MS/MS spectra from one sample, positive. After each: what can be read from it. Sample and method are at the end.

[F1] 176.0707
strong (>30%): 130.0653 [C9H8N+ indolylmethyl (quinolinium)]
medium (5-30%): 55.9349 125.0028 128.9508 135.9454 146.9616 153.9557 166.0295 176.0708 [precursor]
weak (<5%): 125.9613 158.0033
Result: Best structure, with high confidence: Indole-3-acetic acid, O=C(O)Cc1c[nH]c2ccccc12 (C10H9NO2, [M+H]+). RT = 188 s.
Ranked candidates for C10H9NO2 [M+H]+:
- Indole-3-acetic acid, O=C(O)Cc1c[nH]c2ccccc12: 90%
- none of these: 10%

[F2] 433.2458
strong (>30%): 70.0655 [C4H8N+] 86.0965 [C5H12N+] 229.1552 [C11H21N2O3+]
medium (5-30%): 84.0810 [C5H10N+] 120.0811 [C8H10N+] 130.0656 [C9H8N+] 132.0808 [C9H10N+] 143.0453 [C5H7N2O3+] 159.0920 [C10H11N2+] 168.1022 [C9H14NO2+] 170.0602 [C11H8NO+] 177.1028 [C10H13N2O+] 183.1494 [C10H19N2O+] 187.0868 [C11H11N2O+] 274.1190 [C14H16N3O3+] 302.1126 [C15H16N3O4+] 308.1954
weak (<5%): 110.0714 [C5H8N3+]
Result: Ion C22H33N4O5+, likely [M+H]+ of C22H32N4O5; structure open. RT = 192 s.
Ranked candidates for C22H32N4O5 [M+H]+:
- CCC(C)C(NC(=O)C1CCCN1C(=O)C(Cc1ccccc1)NC(=O)CN)C(=O)O (in silico): 9%
- CC(C)CC(NC(=O)C1CCCN1C(=O)C(Cc1ccccc1)NC(=O)CN)C(=O)O (in silico): 4%
- none of these: 87%

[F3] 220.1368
strong (>30%): 97.1013 [C7H13+] 125.0962 [C8H13O+ loss of C2H9NOS] 203.1102 [C10H19O2S+ loss of NH3]
medium (5-30%): 55.0548 [C4H7+] 61.0111 [C2H5S+] 83.0858 [C6H11+] 107.0857 [C8H11+] 115.0578 [C6H11S+] 143.1068 [C8H15O2+ loss of C2H7NS] 187.0515
weak (<5%): 67.0546 [C5H7+] 69.0339 [C4H5O+] 81.0700 [C6H9+] 126.0997
Result: Ion formula C10H22NO2S+; adduct and structure open. RT = 195 s

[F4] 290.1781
strong (>30%): 81.0701 [C6H9+] 83.0858 [C6H11+] 93.0698 [C7H9+] 126.0914 [C7H12NO+] 135.1171 [C10H15+] 149.1326 [C11H17+] 159.1168 [C12H15+] 177.1274 [C12H17O+] 195.1379 [C12H19O2+ loss of C2H9NOS] 273.1524 [C14H25O3S+ loss of NH3]
medium (5-30%): 55.0548 [C4H7+] 67.0546 [C5H7+] 85.0648 [C5H9O+] 121.0648 [C8H9O+] 166.0866 185.0993 [C10H17OS+] 245.1205 [C12H21O3S+ loss of C2H7N] 290.1774 [precursor]
Result: Ion formula probably C14H28NO3S+. RT = 195 s

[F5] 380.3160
strong (>30%): 380.3166 [precursor]
medium (5-30%): 58.0656 [C3H8N+] 86.0964 [C5H12N+] 89.0597 91.0543 [C7H7+] 270.2435 [C16H32NO2+] 288.2526 [C16H34NO3+ loss of C7H8]
weak (<5%): 70.0655 [C4H8N+] 72.0812 [C4H10N+] 84.0805 [C5H10N+] 93.0705 [C7H9+] 120.0805 [C8H10N+] 133.0864 148.1911 180.1013 [C10H14NO2+] 272.2568 299.2000 342.9885
Result: Ion formula C23H42NO3+; adduct and structure open. RT = 196 s

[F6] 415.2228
strong (>30%): 72.0811 [C4H10N+] 86.0965 [C5H12N+] 107.0491 [C7H7O+] 179.0341 [C9H7O4+] 220.1332 [C13H18NO2+] 237.1601 [C13H21N2O2+] 250.1437 [C14H20NO3+] 267.1704 [C14H23N2O3+] 299.0910 [C17H15O5+]
medium (5-30%): 70.0654 [C4H8N+] 84.0808 [C5H10N+] 137.0597 [C8H9O2+] 179.0701 [C10H11O3+] 182.1175 [C10H16NO2+] 183.1211 197.0445 [C9H9O5+] 199.1810 [C11H23N2O+] 268.1758
Result: Ion C23H31N2O5+, likely [M+H]+ of C23H30N2O5; structure open. RT = 201 s.
Ranked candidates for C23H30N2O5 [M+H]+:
- COc1cc(CCC(=O)NCCCCNC(=O)CCc2ccc(O)cc2)ccc1O (in silico): 21%
- none of these: 79%

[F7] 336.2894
strong (>30%): 91.0543 [C7H7+] 336.2899 [precursor]
medium (5-30%): 86.0967 [C5H12N+] 244.2271 [C14H30NO2+ loss of C7H8]
weak (<5%): 58.0656 [C3H8N+] 67.0544 [C5H7+] 70.0654 [C4H8N+] 81.0699 [C6H9+] 95.0856 [C7H11+] 107.0491 [C7H7O+] 120.0809 [C8H10N+] 126.0910 [C7H12NO+] 210.1119 226.2167 [C14H28NO+] 228.2328 [C14H30NO+] 318.2090
Result: Ion C21H38NO2+, likely [M]+ of C21H38NO2; structure open. Likely class: Benzene and substituted derivatives. RT = 202 s.
Ranked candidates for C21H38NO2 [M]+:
- C[N+](C)(CCCCCCCCCCC(O)CO)Cc1ccccc1 (in silico): 19%
- none of these: 81%

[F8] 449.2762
strong (>30%): 86.0965 [C5H12N+] 120.0806 [C8H10N+]
medium (5-30%): 59.0561 69.0703 [C5H9+] 70.0655 [C4H8N+] 72.0810 [C4H10N+] 75.9106 81.0699 [C6H9+] 84.0810 [C5H10N+] 88.0147 95.0853 [C7H11+] 143.1182 [C7H15N2O+] 166.0860 [C9H12NO2+] 201.1278 [C14H17O+] 210.1141 279.1703 [C15H23N2O3+]
Result: Ion C23H37N4O5+, likely [M+H]+ of C23H36N4O5; structure open. RT = 212 s

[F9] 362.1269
strong (>30%): 151.0755 [C9H11O2+] 231.0323 [C9H11O5S+]
medium (5-30%): 127.0754 [C7H11O2+] 229.1227 247.1327 265.1432 [C15H21O4+ loss of H3NO3S] 327.0897 [C15H19O6S+ loss of H2O + NH3] 345.1006 [C15H21O7S+ loss of NH3] 345.2416
weak (<5%): 152.0789 232.0352 253.1960 299.0945 [C14H19O5S+ loss of CH5NO2]
Result: Ion C15H24NO7S+, likely [M+NH4]+ of C15H20O7S; structure open. RT = 213 s.
Ranked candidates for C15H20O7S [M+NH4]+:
- gamma-CEHC sulfate, Cc1c(OS(=O)(=O)O)cc2c(c1C)OC(C)(CCC(=O)O)CC2: 49%
- CC1(CCC(=O)O)CCc2cccc(CCOS(=O)(=O)O)c2O1: 3%
- none of these: 48%

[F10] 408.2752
strong (>30%): 105.0336 [C7H5O+]
medium (5-30%): 86.0965 95.0857 [C7H11+] 107.0492 [C7H7O+] 126.0913 127.0389 [C6H7O3+] 145.1015 [C11H13+] 147.1169 [C11H15+] 159.1169 [C12H15+] 255.2112 [C19H27+] 267.0870 273.2201
Result: Ion formula C23H38NO5+; adduct and structure open. RT = 216 s

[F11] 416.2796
strong (>30%): 416.2810 [precursor]
medium (5-30%): 273.1485 [C17H21O3+] 329.2471 [C22H33O2+ loss of C3H5NO2] 381.2444 384.2550 [C24H34NO3+ loss of CH4O]
weak (<5%): 70.0654 81.0701 [C6H9+] 86.0964 95.0857 [C7H11+] 105.0698 [C8H9+] 107.0859 [C8H11+] 121.1009 [C9H13+] 135.0806 [C9H11O+] 229.1578 255.1376 [C17H19O2+] 256.1693 [C17H22NO+] 397.2382 399.2535 [C25H35O4+ loss of NH3]
Result: Ion formula C25H38NO4+; adduct and structure open. RT = 221 s

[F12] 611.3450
strong (>30%): 343.1659 [C19H23N2O4+] 344.1734 [C19H24N2O4+•] 468.2497 [C26H34N3O5+] 593.3338 [C33H45N4O6+ loss of H2O]
medium (5-30%): 70.0654 [C4H8N+] 86.0965 [C5H12N+] 180.1022 [C10H14NO2+] 285.1590 [C17H21N2O2+] 301.1539 [C17H21N2O3+] 303.1696 [C17H23N2O3+] 329.1498 [C18H21N2O4+] 345.1813 [C19H25N2O4+] 469.2527 594.3378 611.3417 [precursor]
weak (<5%): 83.0857 [C6H11+]
Result: Ion C33H47N4O7+, likely [M+H]+ of C33H46N4O7; structure open. Likely class: Tetrapyrroles and derivatives. RT = 222 s

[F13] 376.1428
strong (>30%): 126.0914 147.0802 [C10H11O+] 165.0911 [C10H13O2+] 215.1430 [C15H19O+] 243.1380 245.0478 [C10H13O5S+] 261.1484
medium (5-30%): 55.0547 [C4H7+] 81.0700 [C6H9+] 83.0855 [C6H11+] 127.0753 [C7H11O2+] 163.0751 [C10H11O2+] 225.1270 232.0944 331.1347 341.1052 [C16H21O6S+ loss of H2O + NH3]
weak (<5%): 189.0922 253.2834
Result: Ion formula C16H26NO7S+; adduct and structure open. RT = 223 s

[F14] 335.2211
strong (>30%): 271.2058 [C19H27O+ loss of CH2O2 + H2O] 289.2161 [C19H29O2+ loss of CH2O2]
medium (5-30%): 93.0699 [C7H9+] 95.0855 [C7H11+] 109.1014 [C8H13+] 121.1013 [C9H13+] 131.0856 [C10H11+] 133.1012 [C10H13+] 147.1166 [C11H15+] 149.1324 [C11H17+] 159.1164 [C12H15+] 193.1218 [C12H17O2+] 207.1381 [C13H19O2+] 210.1123 213.1633 [C16H21+] 229.1956 [C17H25+] 253.1953 [C19H25+ loss of CH6O4] 335.2217 [precursor]
Result: Ion C20H31O4+, likely [M+H]+ of C20H30O4; structure open. RT = 233 s.
Ranked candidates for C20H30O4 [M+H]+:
- Agathic acid, C=C1CCC2C(C)(C(=O)O)CCCC2(C)C1CCC(C)=CC(=O)O: 17%
- C=CC1(C)CC(O)C2(CCC3C(C)(C(=O)O)CCCC3(C)C2=O)C1: 11%
- CC1(C(=O)O)CCCC2(C)C3CCC4CC3(CCC12)CC4C(=O)O: 7%
- none of these: 65%

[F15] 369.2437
strong (>30%): 157.1013 [C12H13+] 209.1325 [C16H17+] 351.2324 [C24H31O2+ loss of H2O]
medium (5-30%): 95.0855 [C7H11+] 109.1012 [C8H13+] 155.0854 [C12H11+] 171.1171 [C13H15+] 175.1118 183.1168 [C14H15+] 195.1169 [C15H15+] 197.1324 [C15H17+] 211.1488 [C16H19+] 223.1488 [C17H19+] 227.1420 237.1634 [C18H21+] 251.1792 [C19H23+] 333.2220 [C24H29O+ loss of 2 H2O] 352.2360
Result: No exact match. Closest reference: a known compound, CC(C=CC(=O)O)C1CCC2C3C(O)CC4CC(O)CCC4(C)C3CCC12C ([M+H-H2O]+ 373.2737), shifted by -4.0313 (-H4). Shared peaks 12, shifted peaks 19. That gives C24H33O3+. The link is tentative. RT = 234 s

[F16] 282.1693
strong (>30%): 247.1329 [C15H19O3+ loss of H2O + NH3]
medium (5-30%): 99.0442 [C5H7O2+] 187.1117 [C13H15O+ loss of C2H9NO3] 201.1284 [C14H17O+ loss of CH7NO3] 229.1224 [C15H17O2+ loss of 2 H2O + NH3] 248.1362
Result: Ion C15H24NO4+, likely [M+NH4]+ of C15H20O4; structure open. RT = 238 s

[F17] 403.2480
strong (>30%): 173.0965 [C12H13O+] 349.2175 [C24H29O2+ loss of 3 H2O] 367.2274 [C24H31O3+ loss of 2 H2O] 385.2374 [C24H33O4+ loss of H2O] 403.2489 [precursor]
medium (5-30%): 81.0702 [C6H9+] 93.0699 [C7H9+] 95.0856 [C7H11+] 105.0699 [C8H9+] 119.0856 [C9H11+] 121.1014 [C9H13+] 145.1016 [C11H13+] 147.1171 [C11H15+] 161.0967 [C11H13O+] 163.1121 [C11H15O+] 175.1121 [C12H15O+] 273.1479 339.2320 [C23H31O2+ loss of CH2O2 + H2O]
Result: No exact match. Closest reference: Gitoxigenin, CC12CCC(O)CC1CCC1C2CCC2(C)C(C3=CC(=O)OC3)C(O)CC12O ([M+H-H2O]+ 373.2373), shifted by +30.0106 (+CH2O). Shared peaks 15, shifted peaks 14. That gives C24H35O5+. The link is tentative. RT = 242 s

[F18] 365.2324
strong (>30%): 329.2100 [C21H29O3+ loss of 2 H2O] 347.2219 [C21H31O4+ loss of H2O] 365.2328 [precursor]
medium (5-30%): 105.0699 [C8H9+] 107.0855 [C8H11+] 109.1011 [C8H13+] 119.0857 [C9H11+] 121.1014 [C9H13+] 133.1011 [C10H13+] 135.1168 [C10H15+] 145.1014 [C11H13+] 147.1168 [C11H15+] 159.1168 [C12H15+] 265.1949 283.2047 301.2160 [C20H29O2+ loss of CH2O2 + H2O] 311.1998 [C21H27O2+ loss of 3 H2O] 328.2349
Result: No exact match. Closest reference: aphidicolin, CC1(CO)C(O)CCC2(C)C1CCC1CC3CC12CCC3(O)CO ([M+H-H2O]+ 321.2424), shifted by +43.9898 (+CO2). 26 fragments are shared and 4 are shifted. That gives C21H33O5+. The formula is firmer than the structure. RT = 243 s

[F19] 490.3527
strong (>30%): 490.3542 [precursor]
medium (5-30%): 472.3427 [C29H46NO4+ loss of H2O]
weak (<5%): 60.0449 [C2H6NO+] 86.0966 [C5H12N+] 93.0702 [C7H9+] 95.0858 [C7H11+] 107.0858 [C8H11+] 109.1015 [C8H13+] 121.1011 [C9H13+] 123.1174 [C9H15+] 133.1019 [C10H13+] 147.1170 [C11H15+] 172.0132 173.1340 351.1831 369.1944 446.3302 473.3435
Result: Ion formula C29H48NO5+; adduct and structure open. RT = 246 s

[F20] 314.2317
strong (>30%): 85.0286 [C4H5O2+] 314.2333 [precursor]
medium (5-30%): 153.1277 [C10H17O+] 157.0495 [C7H9O4+] 255.1590 [C14H23O4+ loss of C3H9N]
weak (<5%): 60.0812 [C3H10N+] 81.0700 [C6H9+]
Result: CAR 10:1, C17H31NO4, [M+H]+; acylcarnitine by its class-specific fragments. RT = 254 s

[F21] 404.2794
strong (>30%): 386.2702 [C24H36NO3+ loss of H2O] 404.2815 [precursor]
medium (5-30%): 173.0960 [C12H13O+] 358.2767 367.2282 369.2426 [C24H33O3+ loss of H2O + NH3] 385.2388 387.2685
weak (<5%): 81.0701 [C6H9+] 95.0858 [C7H11+] 147.1165 [C11H15+] 351.2320 [C24H31O2+ loss of 2 H2O + NH3] 368.2596 [C24H34NO2+ loss of 2 H2O]
Result: Ion formula C24H38NO4+; adduct and structure open. RT = 254 s

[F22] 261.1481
strong (>30%): 147.0805 [C10H11O+] 261.1486 [precursor]
medium (5-30%): 119.0855 [C9H11+] 135.0805 215.1434 [C15H19O+ loss of CH2O2] 225.1280 243.1380 [C16H19O2+ loss of H2O]
weak (<5%): 121.0649 123.0806 [C8H11O+] 148.0839
Result: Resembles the [M+H]+ spectrum of 5-Methylmellein (Cc1ccc(O)c2c1CC(C)OC2=O, m/z 193.0859); the precursor differs by +C5H8. 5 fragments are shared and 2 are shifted. Likely C16H20O3, observed as [M+H]+. The scaffold is a hypothesis. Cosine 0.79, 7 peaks. RT = 270 s

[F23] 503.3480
strong (>30%): 485.3377 [C29H45N2O4+ loss of H2O] 503.3491 [precursor]
medium (5-30%): 467.3274 [C29H43N2O3+ loss of 2 H2O] 486.3425
Result: The ion is best explained as C29H47N2O5+. RT = 275 s

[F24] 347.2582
strong (>30%): 81.0701 [C6H9+] 161.1327 [C12H17+] 193.1224 [C12H17O2+] 255.2108 329.2474 [C22H33O2+ loss of H2O]
medium (5-30%): 107.0855 [C8H11+] 109.1013 [C8H13+] 119.0855 [C9H11+] 121.1014 [C9H13+] 135.1169 [C10H15+] 145.1011 [C11H13+] 147.1168 [C11H15+] 149.1327 [C11H17+] 173.1324 [C13H17+] 175.1487 [C13H19+] 247.1697 [C16H23O2+] 311.2358 [C22H31O+ loss of 2 H2O] 330.2513
Result: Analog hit: ChenoDeoxyCholic acid | CC(CCC(=O)O)C1CCC2C3C(O)CC4CC(O)CCC4(C)C3CCC12C | [M+H-H2O]+ | delta -28.0313 | -C2H4. 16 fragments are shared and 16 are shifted. That gives C22H35O3+. Treat the relationship as a lead only. RT = 278 s

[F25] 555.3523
strong (>30%): 81.0701 [C6H9+] 357.2795 [C24H37O2+]
medium (5-30%): 85.0285 [C4H5O2+] 95.0855 [C7H11+] 121.1011 [C9H13+] 133.1012 [C10H13+] 135.1168 [C10H15+] 161.1325 [C12H17+] 221.1536 [C14H21O2+] 275.2007 [C18H27O2+] 355.2639 358.2831
weak (<5%): 107.0855 [C8H11+] 140.0687 147.1169 [C11H15+] 159.1169 [C12H15+] 175.1482 [C13H19+] 189.1638 [C14H21+]
Result: Ion C30H51O9+, likely [M+H]+ of C30H50O9; structure open. RT = 282 s.
Ranked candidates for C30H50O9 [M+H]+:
- CC(CCC(=O)O)C1CCC2C3CC(OC4OC(CO)C(O)C(O)C4O)C4CC(O)CCC4(C)C3CCC12C: 10%
- CC(CCC(=O)O)C1CCC2C3CCC4CC(OC5OC(CO)C(O)C(O)C5O)CCC4(C)C3CC(O)C12C: 5%
- none of these: 85%

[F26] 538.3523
strong (>30%): 538.3531 [precursor]
medium (5-30%): 356.2588 [C23H34NO2+] 520.3430 [C33H46NO4+ loss of H2O]
weak (<5%): 81.0699 [C6H9+] 95.0855 [C7H11+] 105.0699 [C8H9+] 107.0854 [C8H11+] 120.0809 [C8H10N+] 131.0860 [C10H11+] 159.1170 [C12H15+] 204.1019 [C12H14NO2+] 371.2825 469.2465 521.3494
Result: Ion formula probably C33H48NO5+. Another ion of the same compound would help confirm this. RT = 282 s

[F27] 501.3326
strong (>30%): 483.3221 [C29H43N2O4+ loss of H2O] 501.3315 [precursor]
medium (5-30%): 484.3270
weak (<5%): 447.3017 [C29H39N2O2+ loss of 3 H2O] 465.3120 [C29H41N2O3+ loss of 2 H2O]
Result: Level 4: C29H44N2O5 | [M+H]+. RT = 286 s

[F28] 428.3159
strong (>30%): 428.3162 [precursor]
medium (5-30%): 72.0812 [C4H10N+] 91.0540 [C7H7+] 133.0650 [C9H9O+] 336.2521 [C20H34NO3+ loss of C7H8]
weak (<5%): 69.0703 [C5H9+] 81.0699 [C6H9+] 93.0700 [C7H9+] 95.0857 [C7H11+] 109.1011 [C8H13+] 111.1175 [C8H15+] 131.0857 [C10H11+] 145.1017 [C11H13+] 146.0636 159.1175 [C12H15+] 300.1955 [C19H26NO2+] 346.9006 411.2888 [C27H39O3+ loss of NH3]
Result: Ion formula C27H42NO3+; adduct and structure open. RT = 287 s

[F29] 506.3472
strong (>30%): 116.0706 [C5H10NO2+] 117.0548 [C5H9O3+] 372.2911 [C24H38NO2+] 471.3115 [C29H43O5+ loss of H2O + NH3] 488.3367 [C29H46NO5+ loss of H2O] 506.3490 [precursor]
medium (5-30%): 69.0339 [C4H5O+] 81.0338 [C5H5O+] 81.0706 [C6H9+] 99.0442 [C5H7O2+] 107.0859 [C8H11+] 123.1166 [C9H15+] 159.1174 [C12H15+] 161.8597 355.2632 [C24H35O2+] 453.2975 465.2525 470.3252 [C29H44NO4+ loss of 2 H2O]
Result: Ion formula C29H48NO6+; adduct and structure open. RT = 289 s

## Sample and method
Organism or sample type: Rattus norvegicus
MS platform: maXis
Preparation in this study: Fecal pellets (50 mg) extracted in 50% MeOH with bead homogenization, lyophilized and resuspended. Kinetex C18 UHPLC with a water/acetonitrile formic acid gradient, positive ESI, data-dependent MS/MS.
Material: feces
Method: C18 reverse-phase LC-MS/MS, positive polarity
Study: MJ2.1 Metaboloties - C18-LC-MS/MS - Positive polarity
Tags: MJ2.1 metabolites
